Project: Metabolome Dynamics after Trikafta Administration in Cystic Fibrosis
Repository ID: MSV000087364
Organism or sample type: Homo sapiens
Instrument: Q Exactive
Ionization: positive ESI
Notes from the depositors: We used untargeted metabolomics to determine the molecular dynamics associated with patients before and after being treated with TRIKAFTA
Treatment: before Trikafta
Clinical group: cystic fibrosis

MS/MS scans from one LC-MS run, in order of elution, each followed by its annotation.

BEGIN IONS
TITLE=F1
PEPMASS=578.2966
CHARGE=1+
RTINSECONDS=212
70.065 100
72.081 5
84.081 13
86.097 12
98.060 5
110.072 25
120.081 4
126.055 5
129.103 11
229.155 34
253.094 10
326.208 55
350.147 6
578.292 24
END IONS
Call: C26H40N7O8+; most likely C26H39N7O8 as [M+H]+. No structure assigned. Estimated probability 0.99.
Ranked candidates for C26H39N7O8 [M+H]+: CC(C)CC(NC(=O)C1CCCN1C(=O)C1CCCN1C(=O)C(Cc1cnc[nH]1)NC(=O)C(N)CC(=O)O)C(=O)O (in silico) (0.06) | CCC(C)C(NC(=O)C1CCCN1C(=O)C1CCCN1C(=O)C(Cc1cnc[nH]1)NC(=O)C(N)CC(=O)O)C(=O)O (in silico) (0.05) | something else (0.89)
Peaks: 70.065: C4H8N+ | 72.081: C4H10N+ | 84.081: C5H10N+ | 86.097: C5H12N+ | 98.060: C5H8NO+ | 110.072: C5H8N3+ | 126.055: C6H8NO2+ | 129.103: C6H13N2O+ | 229.155: C11H21N2O3+ | 326.208: C16H28N3O4+ | 350.147: C15H20N5O5+ | 578.292: C26H40N7O8+ precursor

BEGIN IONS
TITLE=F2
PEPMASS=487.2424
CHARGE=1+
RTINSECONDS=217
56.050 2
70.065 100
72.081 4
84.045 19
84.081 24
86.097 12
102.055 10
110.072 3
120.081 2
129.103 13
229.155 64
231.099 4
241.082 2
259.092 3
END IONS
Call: The ion is C21H35N4O9+. Estimated probability 1.00.
Peaks: 70.065: C4H8N+ | 84.045: C4H6NO+ | 84.081: C5H10N+ | 86.097: C5H12N+ | 102.055: C4H8NO2+ | 129.103: C6H13N2O+ | 229.155: C11H21N2O3+

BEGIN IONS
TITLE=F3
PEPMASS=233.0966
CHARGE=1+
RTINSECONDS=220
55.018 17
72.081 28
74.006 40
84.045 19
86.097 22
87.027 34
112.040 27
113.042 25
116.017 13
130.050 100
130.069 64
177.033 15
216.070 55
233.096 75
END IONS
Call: C9H17N2O3S+; most likely C9H16N2O3S as [M+H]+. No structure assigned. Estimated probability 0.98.
Peaks: 55.018: C3H3O+ (loss of C6H14N2O2S) | 72.081: C4H10N+ (loss of C5H7NO3S) | 74.006: C2H4NS+ (loss of C7H13NO3) | 84.045: C4H6NO+ (loss of C5H11NO2S) | 86.097: C5H12N+ (loss of C4H5NO3S) | 87.027: C4H7S+ (loss of C5H10N2O3) | 112.040: C5H6NO2+ (loss of C4H11NOS) | 113.042: C6H9S+ (loss of C3H8N2O3) | 116.017: C4H6NOS+ (loss of C5H11NO2) | 130.050: C5H8NO3+ (loss of C4H9NS) | 130.069: C6H12NS+ (loss of C3H5NO3) | 177.033: C5H9N2O3S+ (loss of C4H8) | 216.070: C9H14NO3S+ (loss of NH3) | 233.096: C9H17N2O3S+ precursor

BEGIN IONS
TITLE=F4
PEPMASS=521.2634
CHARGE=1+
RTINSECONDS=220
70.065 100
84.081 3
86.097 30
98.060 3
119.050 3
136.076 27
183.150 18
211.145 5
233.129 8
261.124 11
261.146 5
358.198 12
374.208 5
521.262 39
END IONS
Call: C25H37N4O8+; most likely C25H36N4O8 as [M+H]+. No structure assigned. Likely class: Polypeptides. Estimated probability 0.90.
Ranked candidates for C25H36N4O8 [M+H]+: CCC(C)C(NC(=O)C1CCCN1C(=O)C(N)Cc1ccc(O)cc1)C(=O)NC(CCC(=O)O)C(=O)O (in silico) (0.15) | CC(C)CC(NC(=O)C1CCCN1C(=O)C(N)Cc1ccc(O)cc1)C(=O)NC(CCC(=O)O)C(=O)O (in silico) (0.05) | something else (0.80)
Peaks: 70.065: C4H8N+ | 86.097: C5H12N+ | 136.076: C8H10NO+ | 183.150: C10H19N2O+ | 211.145: C11H19N2O2+ | 233.129: C13H17N2O2+ | 261.124: C14H17N2O3+ | 261.146: C11H21N2O5+ | 358.198: C16H28N3O6+ (loss of C9H9NO2) | 374.208: C20H28N3O4+ (loss of C5H9NO4) | 521.262: C25H37N4O8+ precursor

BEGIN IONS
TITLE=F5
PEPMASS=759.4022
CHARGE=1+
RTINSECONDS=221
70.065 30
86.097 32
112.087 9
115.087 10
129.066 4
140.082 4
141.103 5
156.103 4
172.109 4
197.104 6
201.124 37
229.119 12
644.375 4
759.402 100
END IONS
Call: C31H55N10O12+; most likely C31H54N10O12 as [M+H]+. No structure assigned. Estimated probability 0.93.
Peaks: 70.065: C4H8N+ | 86.097: C5H12N+ | 112.087: C5H10N3+ | 115.087: C5H11N2O+ | 129.066: C5H9N2O2+ | 140.082: C6H10N3O+ | 141.103: C7H13N2O+ | 156.103: C8H14NO2+ | 172.109: C7H14N3O2+ | 197.104: C8H13N4O2+ | 201.124: C9H17N2O3+ | 229.119: C10H17N2O4+ | 644.375: C27H50N9O9+ (loss of C4H5NO3) | 759.402: C31H55N10O12+ precursor

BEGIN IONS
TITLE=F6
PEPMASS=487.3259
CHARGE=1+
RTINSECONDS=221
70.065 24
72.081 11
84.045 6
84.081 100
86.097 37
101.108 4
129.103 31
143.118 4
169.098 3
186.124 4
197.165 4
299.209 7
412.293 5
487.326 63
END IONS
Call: Ion formula probably C22H43N6O6+. Estimated probability 0.54.
Peaks: 70.065: C4H8N+ | 72.081: C4H10N+ | 84.045: C4H6NO+ | 84.081: C5H10N+ | 86.097: C5H12N+ | 129.103: C6H13N2O+ | 143.118: C7H15N2O+ | 186.124: C8H16N3O2+ | 299.209: C14H27N4O3+ (loss of C8H16N2O3) | 412.293: C20H38N5O4+ (loss of C2H5NO2) | 487.326: C22H43N6O6+ precursor

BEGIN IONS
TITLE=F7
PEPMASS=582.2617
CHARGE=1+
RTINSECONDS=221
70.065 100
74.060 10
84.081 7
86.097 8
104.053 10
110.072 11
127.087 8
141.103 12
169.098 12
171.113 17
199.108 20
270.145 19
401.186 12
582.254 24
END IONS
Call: C26H40N5O8S+; most likely C26H39N5O8S as [M+H]+. No structure assigned. Estimated probability 0.99.
Ranked candidates for C26H39N5O8S [M+H]+: CSCCC(NC(=O)C(C)NC(=O)C1CCCN1C(=O)C(N)C(C)O)C(=O)NC(Cc1ccc(O)cc1)C(=O)O (in silico) (0.19) | something else (0.81)
Peaks: 70.065: C4H8N+ | 74.060: C3H8NO+ | 84.081: C5H10N+ | 86.097: C5H12N+ | 104.053: C4H10NS+ | 110.072: C5H8N3+ | 127.087: C6H11N2O+ | 141.103: C7H13N2O+ | 169.098: C8H13N2O2+ | 171.113: C8H15N2O2+ | 199.108: C9H15N2O3+ | 270.145: C12H20N3O4+

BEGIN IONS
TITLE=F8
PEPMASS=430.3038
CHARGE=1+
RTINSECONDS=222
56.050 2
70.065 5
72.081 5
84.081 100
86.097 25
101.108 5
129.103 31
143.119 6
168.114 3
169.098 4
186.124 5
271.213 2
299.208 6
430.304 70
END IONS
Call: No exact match. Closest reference: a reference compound, CC(C)CC(N)C(=O)NC(CO)C(=O)NC(CCCCN)C(=O)NC(CC(C)C)C(N)=O ([M+H]+ 459.3289), shifted by -29.0265 (-CH3N). That gives C20H39N5O5 ([M+H]+). The link is tentative.
Peaks: 56.050: C3H6N+ | 72.081: C4H10N+ | 84.081: C5H10N+ | 86.097: C5H12N+ | 101.108: C5H13N2+ | 129.103: C6H13N2O+ | 169.098: C8H13N2O2+ | 430.304: C20H40N5O5+ precursor

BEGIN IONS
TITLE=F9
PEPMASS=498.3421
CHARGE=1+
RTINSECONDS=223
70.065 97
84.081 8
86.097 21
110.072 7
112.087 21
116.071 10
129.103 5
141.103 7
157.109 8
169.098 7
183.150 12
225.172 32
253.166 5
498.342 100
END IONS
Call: C23H44N7O5+; most likely C23H43N7O5 as [M+H]+. No structure assigned. Estimated probability 0.97.
Peaks: 70.065: C4H8N+ | 84.081: C5H10N+ | 86.097: C5H12N+ | 110.072: C5H8N3+ | 112.087: C5H10N3+ | 116.071: C5H10NO2+ | 129.103: C6H13N2O+ | 141.103: C7H13N2O+ | 157.109: C6H13N4O+ | 169.098: C8H13N2O2+ | 183.150: C10H19N2O+ | 225.172: C11H21N4O+ | 253.166: C12H21N4O2+ | 498.342: C23H44N7O5+ precursor

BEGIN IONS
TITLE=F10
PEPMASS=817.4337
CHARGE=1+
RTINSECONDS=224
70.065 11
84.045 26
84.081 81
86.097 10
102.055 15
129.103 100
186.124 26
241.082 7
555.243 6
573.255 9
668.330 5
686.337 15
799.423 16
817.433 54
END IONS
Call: C35H61N8O14+; most likely C35H60N8O14 as [M+H]+. No structure assigned. Estimated probability 0.92.
Peaks: 70.065: C4H8N+ | 84.045: C4H6NO+ | 84.081: C5H10N+ | 86.097: C5H12N+ | 102.055: C4H8NO2+ | 129.103: C6H13N2O+ | 186.124: C8H16N3O2+ | 241.082: C10H13N2O5+ | 686.337: C29H48N7O12+ (loss of C6H13NO2) | 799.423: C35H59N8O13+ (loss of H2O) | 817.433: C35H61N8O14+ precursor

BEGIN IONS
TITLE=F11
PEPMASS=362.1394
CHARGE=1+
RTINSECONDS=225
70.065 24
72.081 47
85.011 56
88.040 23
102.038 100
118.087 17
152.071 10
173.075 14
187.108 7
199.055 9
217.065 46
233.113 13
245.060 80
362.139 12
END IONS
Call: C14H24N3O6S+; most likely C14H23N3O6S as [M+H]+. No structure assigned. Estimated probability 0.98.
Peaks: 70.065: C4H8N+ | 72.081: C4H10N+ | 85.011: C4H5S+ | 88.040: C3H6NO2+ | 102.038: C4H8NS+ | 118.087: C5H12NO2+ | 152.071: C8H10NO2+ | 173.075: C7H13N2OS+ (loss of C7H11NO5) | 187.108: C8H15N2O3+ (loss of C6H9NO3S) | 199.055: C8H11N2O2S+ (loss of C6H13NO4) | 217.065: C8H13N2O3S+ (loss of C6H11NO3) | 233.113: C9H17N2O5+ (loss of C5H7NOS) | 245.060: C9H13N2O4S+ (loss of C5H11NO2) | 362.139: C14H24N3O6S+ precursor

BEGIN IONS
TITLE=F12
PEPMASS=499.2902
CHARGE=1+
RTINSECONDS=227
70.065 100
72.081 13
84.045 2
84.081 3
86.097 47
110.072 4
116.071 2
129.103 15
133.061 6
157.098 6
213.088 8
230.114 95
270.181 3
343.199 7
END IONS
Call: C22H39N6O7+; most likely C22H38N6O7 as [M+H]+. No structure assigned. Estimated probability 1.00.
Peaks: 70.065: C4H8N+ | 72.081: C4H10N+ | 86.097: C5H12N+ | 129.103: C6H13N2O+ | 133.061: C4H9N2O3+ | 157.098: C7H13N2O2+ | 213.088: C9H13N2O4+ | 230.114: C9H16N3O4+ | 343.199: C15H27N4O5+ (loss of C7H12N2O2)

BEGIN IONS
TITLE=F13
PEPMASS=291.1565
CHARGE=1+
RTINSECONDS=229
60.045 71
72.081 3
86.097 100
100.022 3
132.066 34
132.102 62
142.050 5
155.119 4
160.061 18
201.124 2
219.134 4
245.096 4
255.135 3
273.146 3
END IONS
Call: C12H23N2O6+; most likely C12H22N2O6 as [M+H]+. No structure assigned. Likely class: Carboxylic acids and derivatives. Estimated probability 0.99.
Peaks: 60.045: C2H6NO+ | 86.097: C5H12N+ | 132.066: C5H10NO3+ (loss of C7H13NO3) | 132.102: C6H14NO2+ (loss of C6H9NO4) | 142.050: C6H8NO3+ (loss of C6H15NO3) | 155.119: C8H15N2O+ (loss of C4H8O5) | 160.061: C6H10NO4+ (loss of C6H13NO2) | 219.134: C9H19N2O4+ (loss of C3H4O2)

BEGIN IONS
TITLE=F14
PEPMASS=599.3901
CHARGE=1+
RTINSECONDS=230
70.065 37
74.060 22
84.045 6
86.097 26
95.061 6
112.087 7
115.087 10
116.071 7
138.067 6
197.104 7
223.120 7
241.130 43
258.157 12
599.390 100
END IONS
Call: C27H51N8O7+; most likely C27H50N8O7 as [M+H]+. No structure assigned. Estimated probability 0.99.
Peaks: 70.065: C4H8N+ | 74.060: C3H8NO+ | 84.045: C4H6NO+ | 86.097: C5H12N+ | 95.061: C5H7N2+ | 112.087: C5H10N3+ | 115.087: C5H11N2O+ | 116.071: C5H10NO2+ | 138.067: C6H8N3O+ | 197.104: C8H13N4O2+ | 223.120: C10H15N4O2+ | 258.157: C10H20N5O3+ | 599.390: C27H51N8O7+ precursor

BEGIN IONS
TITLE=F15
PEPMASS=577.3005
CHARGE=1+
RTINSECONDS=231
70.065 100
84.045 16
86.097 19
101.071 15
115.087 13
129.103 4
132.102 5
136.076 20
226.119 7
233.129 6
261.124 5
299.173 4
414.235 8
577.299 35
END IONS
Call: C27H41N6O8+; most likely C27H40N6O8 as [M+H]+. No structure assigned. Estimated probability 1.00.
Ranked candidates for C27H40N6O8 [M+H]+: CC(C)CC(NC(=O)CNC(=O)C(CCC(N)=O)NC(=O)C1CCCN1C(=O)C(N)Cc1ccc(O)cc1)C(=O)O (in silico) (0.13) | CCC(C)C(NC(=O)CNC(=O)C(CCC(N)=O)NC(=O)C1CCCN1C(=O)C(N)Cc1ccc(O)cc1)C(=O)O (in silico) (0.04) | something else (0.83)
Peaks: 70.065: C4H8N+ | 84.045: C4H6NO+ | 86.097: C5H12N+ | 101.071: C4H9N2O+ | 115.087: C5H11N2O+ | 132.102: C6H14NO2+ | 136.076: C8H10NO+ | 226.119: C10H16N3O3+ | 233.129: C13H17N2O2+ | 261.124: C14H17N2O3+ | 414.235: C18H32N5O6+ (loss of C9H9NO2) | 577.299: C27H41N6O8+ precursor

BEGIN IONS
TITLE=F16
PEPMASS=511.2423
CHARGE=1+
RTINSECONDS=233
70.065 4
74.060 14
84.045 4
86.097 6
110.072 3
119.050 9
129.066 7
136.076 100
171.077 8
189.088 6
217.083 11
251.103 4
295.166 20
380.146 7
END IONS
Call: C23H35N4O9+; most likely C23H34N4O9 as [M+H]+. No structure assigned. Likely class: Polypeptides. Estimated probability 0.96.
Ranked candidates for C23H34N4O9 [M+H]+: CC(C)CC(NC(=O)C(Cc1ccc(O)cc1)NC(=O)C(CC(=O)O)NC(=O)C(N)C(C)O)C(=O)O (in silico) (0.06) | CCC(C)C(NC(=O)C(Cc1ccc(O)cc1)NC(=O)C(CC(=O)O)NC(=O)C(N)C(C)O)C(=O)O (in silico) (0.06) | something else (0.88)
Peaks: 70.065: C4H8N+ | 74.060: C3H8NO+ | 86.097: C5H12N+ | 119.050: C8H7O+ | 129.066: C5H9N2O2+ | 136.076: C8H10NO+ | 171.077: C7H11N2O3+ | 189.088: C7H13N2O4+ | 217.083: C8H13N2O5+ | 251.103: C12H15N2O4+ | 295.166: C15H23N2O4+ | 380.146: C17H22N3O7+ (loss of C6H13NO2)

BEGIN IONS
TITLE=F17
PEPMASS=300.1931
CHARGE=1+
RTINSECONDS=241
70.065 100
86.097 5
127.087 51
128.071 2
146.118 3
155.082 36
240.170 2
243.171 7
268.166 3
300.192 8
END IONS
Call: C14H26N3O4+; most likely C14H25N3O4 as [M+H]+. No structure assigned. Likely class: Polypeptides. Estimated probability 1.00.
Peaks: 70.065: C4H8N+ | 86.097: C5H12N+ | 127.087: C6H11N2O+ (loss of C8H15NO3) | 155.082: C7H11N2O2+ (loss of C7H15NO2) | 243.171: C12H23N2O3+ (loss of C2H3NO) | 300.192: C14H26N3O4+ precursor

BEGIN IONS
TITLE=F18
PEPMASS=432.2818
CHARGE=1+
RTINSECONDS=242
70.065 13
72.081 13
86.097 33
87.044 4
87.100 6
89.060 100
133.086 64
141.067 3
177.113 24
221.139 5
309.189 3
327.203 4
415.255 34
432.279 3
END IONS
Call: The ion is C18H42NO10+. Estimated probability 1.00.
Peaks: 87.044: C4H7O2+ | 89.060: C4H9O2+ | 133.086: C6H13O3+ | 177.113: C8H17O4+ | 221.139: C10H21O5+ | 415.255: C18H39O10+ (loss of NH3) | 432.279: C18H42NO10+ precursor

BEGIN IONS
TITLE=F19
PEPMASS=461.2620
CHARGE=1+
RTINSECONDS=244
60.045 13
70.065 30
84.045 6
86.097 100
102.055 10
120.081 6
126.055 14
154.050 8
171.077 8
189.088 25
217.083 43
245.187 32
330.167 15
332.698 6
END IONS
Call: C20H37N4O8+; most likely C20H36N4O8 as [M+H]+. No structure assigned. Estimated probability 0.97.
Peaks: 60.045: C2H6NO+ | 70.065: C4H8N+ | 84.045: C4H6NO+ | 86.097: C5H12N+ | 102.055: C4H8NO2+ | 120.081: C8H10N+ | 126.055: C6H8NO2+ | 154.050: C7H8NO3+ | 171.077: C7H11N2O3+ | 189.088: C7H13N2O4+ | 217.083: C8H13N2O5+ | 245.187: C12H25N2O3+ | 330.167: C14H24N3O6+ (loss of C6H13NO2)

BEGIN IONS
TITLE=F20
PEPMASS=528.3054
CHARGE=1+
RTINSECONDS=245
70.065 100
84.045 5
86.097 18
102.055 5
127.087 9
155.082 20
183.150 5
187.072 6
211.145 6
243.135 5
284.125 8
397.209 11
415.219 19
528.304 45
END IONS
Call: C24H42N5O8+; most likely C24H41N5O8 as [M+H]+. No structure assigned. Estimated probability 0.97.
Peaks: 70.065: C4H8N+ | 84.045: C4H6NO+ | 86.097: C5H12N+ | 102.055: C4H8NO2+ | 127.087: C6H11N2O+ | 155.082: C7H11N2O2+ | 183.150: C10H19N2O+ | 187.072: C7H11N2O4+ | 211.145: C11H19N2O2+ | 243.135: C11H19N2O4+ | 284.125: C12H18N3O5+ | 397.209: C18H29N4O6+ (loss of C6H13NO2) | 415.219: C18H31N4O7+ (loss of C6H11NO) | 528.304: C24H42N5O8+ precursor

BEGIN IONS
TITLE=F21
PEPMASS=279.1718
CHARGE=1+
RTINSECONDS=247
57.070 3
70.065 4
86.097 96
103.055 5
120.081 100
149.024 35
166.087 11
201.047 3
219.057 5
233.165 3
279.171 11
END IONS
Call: Formula C15H22N2O3, ion [M+H]+. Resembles H-Leu-Phe-OH (O=C(NC(Cc1ccccc1)C(=O)O)C(N)CC(C)C) but not peak for peak; possibly an isomer.
Peaks: 70.065: C4H8N+ | 86.097: C5H12N+ (loss of C10H11NO3) | 120.081: C8H10N+ (loss of C7H13NO3) | 149.024: C8H5O3+ (loss of C7H18N2) | 166.087: C9H12NO2+ (loss of C6H11NO) | 279.171: C15H23N2O3+ precursor

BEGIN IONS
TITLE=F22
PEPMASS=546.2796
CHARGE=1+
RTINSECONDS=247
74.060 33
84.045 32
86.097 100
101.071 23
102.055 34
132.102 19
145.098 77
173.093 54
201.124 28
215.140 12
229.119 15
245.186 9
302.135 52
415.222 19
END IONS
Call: C23H40N5O10+; most likely C23H39N5O10 as [M+H]+. No structure assigned. Estimated probability 0.97.
Peaks: 74.060: C3H8NO+ | 84.045: C4H6NO+ | 86.097: C5H12N+ | 101.071: C4H9N2O+ | 102.055: C4H8NO2+ | 132.102: C6H14NO2+ | 145.098: C6H13N2O2+ | 173.093: C7H13N2O3+ | 201.124: C9H17N2O3+ | 215.140: C10H19N2O3+ | 229.119: C10H17N2O4+ | 245.186: C12H25N2O3+ | 302.135: C12H20N3O6+

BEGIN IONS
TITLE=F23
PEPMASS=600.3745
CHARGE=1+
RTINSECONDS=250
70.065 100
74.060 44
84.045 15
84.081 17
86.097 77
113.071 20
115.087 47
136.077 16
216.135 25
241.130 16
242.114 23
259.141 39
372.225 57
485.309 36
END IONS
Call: C27H50N7O8+; most likely C27H49N7O8 as [M+H]+. No structure assigned. Likely class: Carboxylic acids and derivatives. Estimated probability 0.99.
Peaks: 70.065: C4H8N+ | 74.060: C3H8NO+ | 84.045: C4H6NO+ | 84.081: C5H10N+ | 86.097: C5H12N+ | 113.071: C5H9N2O+ | 115.087: C5H11N2O+ | 136.077: C8H10NO+ | 216.135: C9H18N3O3+ | 241.130: C10H17N4O3+ | 242.114: C10H16N3O4+ | 259.141: C10H19N4O4+ | 372.225: C16H30N5O5+ | 485.309: C22H41N6O6+ (loss of C5H9NO2)

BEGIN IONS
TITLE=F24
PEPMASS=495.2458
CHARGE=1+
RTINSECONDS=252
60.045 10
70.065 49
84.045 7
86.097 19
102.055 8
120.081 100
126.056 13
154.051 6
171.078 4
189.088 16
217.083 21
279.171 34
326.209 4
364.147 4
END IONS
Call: C23H35N4O8+; most likely C23H34N4O8 as [M+H]+. No structure assigned. Likely class: Polypeptides. Estimated probability 0.99.
Peaks: 60.045: C2H6NO+ | 70.065: C4H8N+ | 84.045: C4H6NO+ | 86.097: C5H12N+ | 102.055: C4H8NO2+ | 120.081: C8H10N+ | 126.056: C6H8NO2+ | 154.051: C7H8NO3+ | 171.078: C7H11N2O3+ | 189.088: C7H13N2O4+ | 217.083: C8H13N2O5+ | 279.171: C15H23N2O3+

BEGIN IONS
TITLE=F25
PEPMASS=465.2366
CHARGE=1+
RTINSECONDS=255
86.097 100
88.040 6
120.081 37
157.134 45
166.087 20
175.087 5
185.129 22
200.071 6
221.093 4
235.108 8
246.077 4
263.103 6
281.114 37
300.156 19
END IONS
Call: C22H33N4O7+; most likely C22H32N4O7 as [M+H]+. No structure assigned. Estimated probability 0.99.
Ranked candidates for C22H32N4O7 [M+H]+: CC(C)CC(NC(=O)C(C)N)C(=O)NC(CC(=O)O)C(=O)NC(Cc1ccccc1)C(=O)O (in silico) (0.14) | CCC(C)C(NC(=O)C(C)N)C(=O)NC(CC(=O)O)C(=O)NC(Cc1ccccc1)C(=O)O (in silico) (0.03) | something else (0.83)
Peaks: 86.097: C5H12N+ | 88.040: C3H6NO2+ | 120.081: C8H10N+ | 157.134: C8H17N2O+ | 166.087: C9H12NO2+ | 175.087: C10H11N2O+ | 185.129: C9H17N2O2+ | 200.071: C12H10NO2+ | 235.108: C12H15N2O3+ | 246.077: C13H12NO4+ | 263.103: C13H15N2O4+ | 281.114: C13H17N2O5+ (loss of C9H16N2O2) | 300.156: C13H22N3O5+ (loss of C9H11NO2)

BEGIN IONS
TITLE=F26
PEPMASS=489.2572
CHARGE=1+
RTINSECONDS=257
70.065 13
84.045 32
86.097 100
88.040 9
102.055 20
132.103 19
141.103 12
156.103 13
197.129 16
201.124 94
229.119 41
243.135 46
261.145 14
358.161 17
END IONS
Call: C21H37N4O9+; most likely C21H36N4O9 as [M+H]+. No structure assigned. Estimated probability 0.98.
Peaks: 70.065: C4H8N+ | 84.045: C4H6NO+ | 86.097: C5H12N+ | 88.040: C3H6NO2+ | 102.055: C4H8NO2+ | 132.103: C6H14NO2+ | 141.103: C7H13N2O+ | 156.103: C8H14NO2+ | 197.129: C10H17N2O2+ | 201.124: C9H17N2O3+ | 229.119: C10H17N2O4+ | 243.135: C11H19N2O4+ | 261.145: C11H21N2O5+ | 358.161: C15H24N3O7+ (loss of C6H13NO2)

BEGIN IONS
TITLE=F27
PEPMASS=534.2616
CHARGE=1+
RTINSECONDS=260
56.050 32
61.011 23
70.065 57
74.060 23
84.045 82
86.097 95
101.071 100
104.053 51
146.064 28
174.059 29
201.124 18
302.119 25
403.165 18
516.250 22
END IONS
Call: C22H40N5O8S+; most likely C22H39N5O8S as [M+H]+. No structure assigned. Estimated probability 1.00.
Peaks: 56.050: C3H6N+ | 61.011: C2H5S+ | 70.065: C4H8N+ | 74.060: C3H8NO+ | 84.045: C4H6NO+ | 86.097: C5H12N+ | 101.071: C4H9N2O+ | 104.053: C4H10NS+ | 146.064: C6H12NOS+ | 174.059: C7H12NO2S+ | 201.124: C9H17N2O3+ | 302.119: C12H20N3O4S+ | 403.165: C16H27N4O6S+ (loss of C6H13NO2) | 516.250: C22H38N5O7S+ (loss of H2O)

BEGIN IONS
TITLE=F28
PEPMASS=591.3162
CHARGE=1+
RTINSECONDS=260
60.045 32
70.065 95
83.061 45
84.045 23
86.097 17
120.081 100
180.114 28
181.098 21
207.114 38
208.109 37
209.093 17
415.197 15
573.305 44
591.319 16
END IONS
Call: C28H43N6O8+; most likely C28H42N6O8 as [M+H]+. No structure assigned. Likely class: Polypeptides. Estimated probability 1.00.
Ranked candidates for C28H42N6O8 [M+H]+: CC(C)CC(NC(=O)C(Cc1ccccc1)NC(=O)C(CO)NC(=O)C1CCCN1C(=O)C(N)CCC(N)=O)C(=O)O (in silico) (0.15) | CCC(C)C(NC(=O)C(Cc1ccccc1)NC(=O)C(CO)NC(=O)C1CCCN1C(=O)C(N)CCC(N)=O)C(=O)O (in silico) (0.03) | something else (0.82)
Peaks: 60.045: C2H6NO+ | 70.065: C4H8N+ | 83.061: C4H7N2+ | 84.045: C4H6NO+ | 86.097: C5H12N+ | 120.081: C8H10N+ | 180.114: C9H14N3O+ | 181.098: C9H13N2O2+ | 207.114: C11H15N2O2+ | 208.109: C10H14N3O2+ | 209.093: C10H13N2O3+ | 573.305: C28H41N6O7+ (loss of H2O) | 591.319: C28H43N6O8+ precursor

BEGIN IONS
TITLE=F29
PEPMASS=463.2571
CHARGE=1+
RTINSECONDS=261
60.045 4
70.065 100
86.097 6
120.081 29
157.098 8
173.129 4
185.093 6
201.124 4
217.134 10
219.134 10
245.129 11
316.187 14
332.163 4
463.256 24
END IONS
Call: C23H35N4O6+; most likely C23H34N4O6 as [M+H]+. No structure assigned. Estimated probability 1.00.
Ranked candidates for C23H34N4O6 [M+H]+: CC(C)CC(NC(=O)C(CO)NC(=O)C1CCCN1C(=O)C(N)Cc1ccccc1)C(=O)O (in silico) (0.19) | CCC(C)C(NC(=O)C(CO)NC(=O)C1CCCN1C(=O)C(N)Cc1ccccc1)C(=O)O (in silico) (0.04) | something else (0.77)
Peaks: 70.065: C4H8N+ | 86.097: C5H12N+ | 120.081: C8H10N+ | 157.098: C7H13N2O2+ | 173.129: C8H17N2O2+ | 185.093: C8H13N2O3+ | 217.134: C13H17N2O+ | 219.134: C9H19N2O4+ | 245.129: C14H17N2O2+ | 316.187: C14H26N3O5+ (loss of C9H9NO) | 463.256: C23H35N4O6+ precursor

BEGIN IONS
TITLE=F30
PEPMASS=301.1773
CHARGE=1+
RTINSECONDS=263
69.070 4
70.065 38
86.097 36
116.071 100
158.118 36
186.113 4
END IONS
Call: C14H25N2O5+; most likely C14H24N2O5 as [M+H]+. No structure assigned. Estimated probability 1.00.
Ranked candidates for C14H24N2O5 [M+H]+: CCC(C)C(NC(=O)C(C)O)C(=O)N1CCCC1C(=O)O (in silico) (0.14) | something else (0.86)
Peaks: 69.070: C5H9+ | 70.065: C4H8N+ | 86.097: C5H12N+ | 116.071: C5H10NO2+ (loss of C9H15NO3) | 158.118: C8H16NO2+ (loss of C6H9NO3) | 186.113: C9H16NO3+ (loss of C5H9NO2)

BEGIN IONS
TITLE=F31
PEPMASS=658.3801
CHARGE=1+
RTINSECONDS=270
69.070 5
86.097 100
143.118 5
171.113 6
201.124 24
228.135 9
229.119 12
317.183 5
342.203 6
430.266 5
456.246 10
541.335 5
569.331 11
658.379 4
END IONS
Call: C29H52N7O10+; most likely C29H51N7O10 as [M+H]+. No structure assigned. Estimated probability 0.99.
Peaks: 69.070: C5H9+ | 86.097: C5H12N+ | 143.118: C7H15N2O+ | 171.113: C8H15N2O2+ | 201.124: C9H17N2O3+ | 228.135: C10H18N3O3+ | 229.119: C10H17N2O4+ | 317.183: C13H25N4O5+ | 342.203: C16H28N3O5+ | 456.246: C20H34N5O7+ | 541.335: C25H45N6O7+ (loss of C4H7NO3) | 569.331: C26H45N6O8+ (loss of C3H7NO2) | 658.379: C29H52N7O10+ precursor

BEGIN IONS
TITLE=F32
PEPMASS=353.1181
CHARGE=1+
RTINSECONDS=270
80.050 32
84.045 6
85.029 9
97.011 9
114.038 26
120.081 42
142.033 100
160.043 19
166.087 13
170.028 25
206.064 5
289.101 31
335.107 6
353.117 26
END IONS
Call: The ion is C16H21N2O5S+. Estimated probability 0.95.
Ranked candidates for C16H22N2O6S [M+H-H2O]+: O=C(O)CCC(O)NC(CS)C(=O)NC(Cc1ccccc1)C(=O)O (in silico) (0.13) | something else (0.87)
Peaks: 80.050: C5H6N+ | 84.045: C4H6NO+ | 85.029: C4H5O2+ | 97.011: C5H5S+ | 114.038: C5H8NS+ | 120.081: C8H10N+ | 142.033: C6H8NOS+ | 160.043: C6H10NO2S+ (loss of C10H11NO3) | 166.087: C9H12NO2+ (loss of C7H9NO3S) | 170.028: C7H8NO2S+ (loss of C9H13NO3) | 206.064: C11H12NOS+ (loss of C5H9NO4) | 289.101: C15H17N2O2S+ (loss of CH2O2 + H2O) | 335.107: C16H19N2O4S+ (loss of H2O) | 353.117: C16H21N2O5S+ precursor

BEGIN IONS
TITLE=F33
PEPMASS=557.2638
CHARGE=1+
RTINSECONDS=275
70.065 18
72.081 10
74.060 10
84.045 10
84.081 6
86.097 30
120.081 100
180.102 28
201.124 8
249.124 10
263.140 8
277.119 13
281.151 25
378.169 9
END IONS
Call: C28H37N4O8+; most likely C28H36N4O8 as [M+H]+. No structure assigned. Estimated probability 0.99.
Ranked candidates for C28H36N4O8 [M+H]+: COC(=O)C(Cc1ccccc1)NC(=O)C(NC(=O)C(CCC(=O)O)NC(=O)C(N)Cc1ccccc1)C(C)O (in silico) (0.14) | something else (0.86)
Peaks: 70.065: C4H8N+ | 72.081: C4H10N+ | 74.060: C3H8NO+ | 84.045: C4H6NO+ | 84.081: C5H10N+ | 86.097: C5H12N+ | 120.081: C8H10N+ | 180.102: C10H14NO2+ | 201.124: C9H17N2O3+ | 249.124: C13H17N2O3+ | 263.140: C14H19N2O3+ | 277.119: C14H17N2O4+ | 281.151: C14H21N2O4+
